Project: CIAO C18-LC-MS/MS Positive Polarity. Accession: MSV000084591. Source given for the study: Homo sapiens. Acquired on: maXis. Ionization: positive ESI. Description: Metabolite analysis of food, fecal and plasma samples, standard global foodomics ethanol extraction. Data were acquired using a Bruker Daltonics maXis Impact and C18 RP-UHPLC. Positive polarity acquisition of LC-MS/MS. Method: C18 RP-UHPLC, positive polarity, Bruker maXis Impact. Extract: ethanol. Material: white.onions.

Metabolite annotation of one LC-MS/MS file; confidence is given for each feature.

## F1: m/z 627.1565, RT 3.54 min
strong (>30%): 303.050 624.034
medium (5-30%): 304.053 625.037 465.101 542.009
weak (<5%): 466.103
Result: The ion is C27H31O17+.
Fragment ions: 303.050 C15H11O7+; 465.101 C21H21O12+
Structure candidates, most likely first: Delphinidin 3,5-diglucoside, OCC1OC(Oc2cc3c(OC4OC(CO)C(O)C(O)C4O)cc(O)cc3[o+]c2-c2cc(O)c(O)c(O)c2)C(O)C(O)C1O as [M]+, p=0.18; q-Gal-glu, O=c1c(OC2OC(CO)C(O)C(O)C2O)c(-c2ccc(O)c(O)c2)oc2cc(OC3OC(CO)C(O)C(O)C3O)cc(O)c12 as [M+H]+, p=0.08; other, p=0.74

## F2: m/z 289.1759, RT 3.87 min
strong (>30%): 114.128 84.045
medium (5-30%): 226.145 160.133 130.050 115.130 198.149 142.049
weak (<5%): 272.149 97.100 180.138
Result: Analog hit: gamma-Glutamylleucine | CC(C)CC(NC(=O)CCC(N)C(=O)O)C(=O)O | [M+H]+ | delta +28.0313 | +C2H4. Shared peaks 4, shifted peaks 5. Likely C13H24N2O5, observed as [M+H]+. The scaffold is a hypothesis.
Fragment ions: 84.045 C4H6NO+; 97.100 C7H13+; 114.128 C7H16N+; 130.050 C5H8NO3+; 142.049 C6H8NO3+; 160.133 C8H18NO2+; 180.138 C11H18NO+; 198.149 C11H20NO2+

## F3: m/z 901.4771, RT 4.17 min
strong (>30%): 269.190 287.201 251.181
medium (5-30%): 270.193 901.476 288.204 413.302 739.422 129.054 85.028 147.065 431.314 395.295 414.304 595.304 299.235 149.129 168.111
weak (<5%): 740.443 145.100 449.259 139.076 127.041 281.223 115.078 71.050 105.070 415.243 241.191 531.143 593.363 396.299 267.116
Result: The ion is C45H73O18+.
Fragment ions: 85.028 C4H5O2+; 129.054 C6H9O3+; 139.076 C8H11O2+; 145.100 C11H13+; 147.065 C6H11O4+; 269.190 C19H25O+; 287.201 C19H27O2+; 395.295 C27H39O2+; 413.302 C27H41O3+; 431.314 C27H43O4+; 739.422 C39H63O13+; 901.476 C45H73O18+ precursor
Structure candidates, most likely first: CC(CCC1(O)OC2CC3C4CC=C5CC(O)CC(OC6OC(CO)C(O)C(O)C6O)C5(C)C4CCC3(C)C2C1C)COC1OC(CO)C(O)C(O)C1OC1OC(C)C(O)C(O)C1O as [M+H-H2O]+, p=0.15; CC(CCC1(O)OC2CC3C4CC=C5CC(O)CC(OC6OC(CO)C(O)C(O)C6OC6OC(C)C(O)C(O)C6O)C5(C)C4CCC3(C)C2C1C)COC1OC(CO)C(O)C(O)C1O as [M+H-H2O]+, p=0.09; CC(CCC1(O)OC2CC3C4=CC=C5CC(OC6OC(CO)C(O)C(O)C6OC6OC(C)C(O)C(O)C6O)CCC5(C)C4CCC3(C)C2C1C)COC1OC(CO)C(O)C(O)C1O as [M+H]+, p=0.08; CC1CCC2(OC1)OC1CC3C4CC=C5CC(OC6OC(CO)C(O)C(OC7OC(CO)C(O)C(O)C7O)C6OC6OC(C)C(O)C(O)C6O)CC(O)C5(C)C4CCC3(C)C1C2C as [M+H]+, p=0.04; CC(CCC1(O)OC2CC3C4CC=C5CC(OC6OC(CO)C(O)C(O)C6OC6OC(C)C(O)C(O)C6O)CC(O)C5(C)C4CCC3(C)C2C1C)COC1OC(CO)C(O)C(O)C1O as [M+H-H2O]+ (in silico), p=0.03; other, p=0.61

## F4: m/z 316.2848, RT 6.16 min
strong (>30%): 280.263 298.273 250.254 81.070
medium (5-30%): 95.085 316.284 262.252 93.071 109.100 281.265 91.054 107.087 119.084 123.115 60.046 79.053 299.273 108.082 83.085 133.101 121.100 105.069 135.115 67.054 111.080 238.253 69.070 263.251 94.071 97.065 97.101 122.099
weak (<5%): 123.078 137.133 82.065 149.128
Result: The ion is C18H38NO3+.
Fragment ions: 67.054 C5H7+; 69.070 C5H9+; 79.053 C6H7+; 81.070 C6H9+; 82.065 C5H8N+; 83.085 C6H11+; 91.054 C7H7+; 93.071 C7H9+; 95.085 C7H11+; 97.065 C6H9O+; 97.101 C7H13+; 105.069 C8H9+; 109.100 C8H13+; 111.080 C7H11O+; 119.084 C9H11+; 121.100 C9H13+; 133.101 C10H13+; 238.253 C16H32N+; 250.254 C17H32N+; 262.252 C18H32N+; 280.263 C18H34NO+; 298.273 C18H36NO2+; 316.284 C18H38NO3+ precursor

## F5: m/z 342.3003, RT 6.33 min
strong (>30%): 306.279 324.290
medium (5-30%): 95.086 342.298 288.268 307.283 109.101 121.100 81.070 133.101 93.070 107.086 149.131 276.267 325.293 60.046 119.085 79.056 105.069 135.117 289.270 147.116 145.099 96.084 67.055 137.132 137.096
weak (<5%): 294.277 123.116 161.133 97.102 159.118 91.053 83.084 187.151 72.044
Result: Likely formula C20H39NO3 ([M+H]+, ion C20H40NO3+).
Fragment ions: 67.055 C5H7+; 81.070 C6H9+; 93.070 C7H9+; 95.086 C7H11+; 97.102 C7H13+; 105.069 C8H9+; 107.086 C8H11+; 109.101 C8H13+; 119.085 C9H11+; 121.100 C9H13+; 123.116 C9H15+; 133.101 C10H13+; 135.117 C10H15+; 137.096 C9H13O+; 137.132 C10H17+; 147.116 C11H15+; 159.118 C12H15+; 161.133 C12H17+; 276.267 C19H34N+; 288.268 C20H34N+; 306.279 C20H36NO+; 324.290 C20H38NO2+; 342.298 C20H40NO3+ precursor

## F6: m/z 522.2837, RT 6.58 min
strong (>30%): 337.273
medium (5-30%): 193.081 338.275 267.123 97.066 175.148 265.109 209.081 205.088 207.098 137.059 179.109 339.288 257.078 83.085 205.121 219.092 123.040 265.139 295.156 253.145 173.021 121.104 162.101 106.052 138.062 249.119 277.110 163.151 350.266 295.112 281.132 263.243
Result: The ion is C24H45NO9P+.
Fragment ions: 83.085 C6H11+; 137.059 C8H9O2+; 173.021 C3H10O6P+; 175.148 C13H19+; 205.121 C13H17O2+; 257.078 C8H18O7P+; 267.123 C14H19O5+; 281.132 C22H17+; 337.273 C21H37O3+; 339.288 C21H39O3+

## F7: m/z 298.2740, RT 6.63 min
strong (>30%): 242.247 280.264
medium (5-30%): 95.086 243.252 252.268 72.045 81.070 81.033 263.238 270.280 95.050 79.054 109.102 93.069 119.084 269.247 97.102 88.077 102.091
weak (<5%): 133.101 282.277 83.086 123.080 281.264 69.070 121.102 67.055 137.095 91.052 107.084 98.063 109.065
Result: The ion is C18H36NO2+.
Fragment ions: 69.070 C5H9+; 79.054 C6H7+; 81.033 C5H5O+; 81.070 C6H9+; 83.086 C6H11+; 93.069 C7H9+; 95.050 C6H7O+; 95.086 C7H11+; 97.102 C7H13+; 102.091 C5H12NO+; 121.102 C9H13+; 123.080 C8H11O+; 133.101 C10H13+; 137.095 C9H13O+; 242.247 C15H32NO+; 252.268 C17H34N+; 263.238 C18H31O+; 269.247 C17H33O2+; 280.264 C18H34NO+

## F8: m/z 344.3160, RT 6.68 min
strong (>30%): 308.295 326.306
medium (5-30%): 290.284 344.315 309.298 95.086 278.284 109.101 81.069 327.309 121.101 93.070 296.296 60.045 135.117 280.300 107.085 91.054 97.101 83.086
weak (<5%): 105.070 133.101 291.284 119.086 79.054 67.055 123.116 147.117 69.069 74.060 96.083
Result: Likely formula C20H41NO3 ([M+H]+, ion C20H42NO3+).
Fragment ions: 67.055 C5H7+; 79.054 C6H7+; 81.069 C6H9+; 91.054 C7H7+; 93.070 C7H9+; 95.086 C7H11+; 97.101 C7H13+; 105.070 C8H9+; 107.085 C8H11+; 109.101 C8H13+; 119.086 C9H11+; 121.101 C9H13+; 133.101 C10H13+; 135.117 C10H15+; 278.284 C19H36N+; 280.300 C19H38N+; 290.284 C20H36N+; 296.296 C19H38NO+; 308.295 C20H38NO+; 326.306 C20H40NO2+; 344.315 C20H42NO3+ precursor

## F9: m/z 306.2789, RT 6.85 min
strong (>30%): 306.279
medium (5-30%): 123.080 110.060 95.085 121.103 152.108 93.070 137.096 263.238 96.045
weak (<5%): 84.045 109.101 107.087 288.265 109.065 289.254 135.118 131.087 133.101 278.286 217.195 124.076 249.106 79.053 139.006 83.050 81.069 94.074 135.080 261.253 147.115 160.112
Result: The ion is C20H36NO+.
Fragment ions: 79.053 C6H7+; 81.069 C6H9+; 84.045 C4H6NO+; 93.070 C7H9+; 95.085 C7H11+; 96.045 C5H6NO+; 109.065 C7H9O+; 109.101 C8H13+; 110.060 C6H8NO+; 123.080 C8H11O+; 124.076 C7H10NO+; 133.101 C10H13+; 135.080 C9H11O+; 137.096 C9H13O+; 152.108 C9H14NO+; 160.112 C11H14N+; 217.195 C16H25+; 263.238 C18H31O+; 306.279 C20H36NO+ precursor

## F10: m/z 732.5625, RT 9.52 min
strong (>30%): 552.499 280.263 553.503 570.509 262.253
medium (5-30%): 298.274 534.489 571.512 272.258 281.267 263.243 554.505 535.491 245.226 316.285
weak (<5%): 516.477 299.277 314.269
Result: Likely formula C40H77NO10 ([M+H]+, ion C40H78NO10+).
Fragment ions: 245.226 C18H29+; 262.253 C18H32N+; 272.258 C16H34NO2+; 280.263 C18H34NO+; 298.274 C18H36NO2+; 316.285 C18H38NO3+; 534.489 C34H64NO3+; 552.499 C34H66NO4+; 570.509 C34H68NO5+

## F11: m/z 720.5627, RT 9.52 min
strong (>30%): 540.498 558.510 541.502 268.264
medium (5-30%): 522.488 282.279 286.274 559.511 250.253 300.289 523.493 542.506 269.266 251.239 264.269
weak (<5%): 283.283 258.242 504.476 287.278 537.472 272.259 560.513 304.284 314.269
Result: Likely formula C39H77NO10 ([M+H]+, ion C39H78NO10+).
Fragment ions: 250.253 C17H32N+; 258.242 C15H32NO2+; 264.269 C18H34N+; 268.264 C17H34NO+; 282.279 C18H36NO+; 286.274 C17H36NO2+; 300.289 C18H38NO2+; 522.488 C33H64NO3+; 540.498 C33H66NO4+; 558.510 C33H68NO5+

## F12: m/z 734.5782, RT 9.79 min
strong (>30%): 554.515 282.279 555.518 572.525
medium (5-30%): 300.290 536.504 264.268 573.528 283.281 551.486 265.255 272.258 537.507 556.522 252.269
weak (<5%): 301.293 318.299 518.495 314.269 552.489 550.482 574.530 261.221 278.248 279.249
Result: Likely formula C40H79NO10 ([M+H]+, ion C40H80NO10+).
Fragment ions: 252.269 C17H34N+; 264.268 C18H34N+; 272.258 C16H34NO2+; 282.279 C18H36NO+; 300.290 C18H38NO2+; 318.299 C18H40NO3+; 536.504 C34H66NO3+; 554.515 C34H68NO4+; 572.525 C34H70NO5+
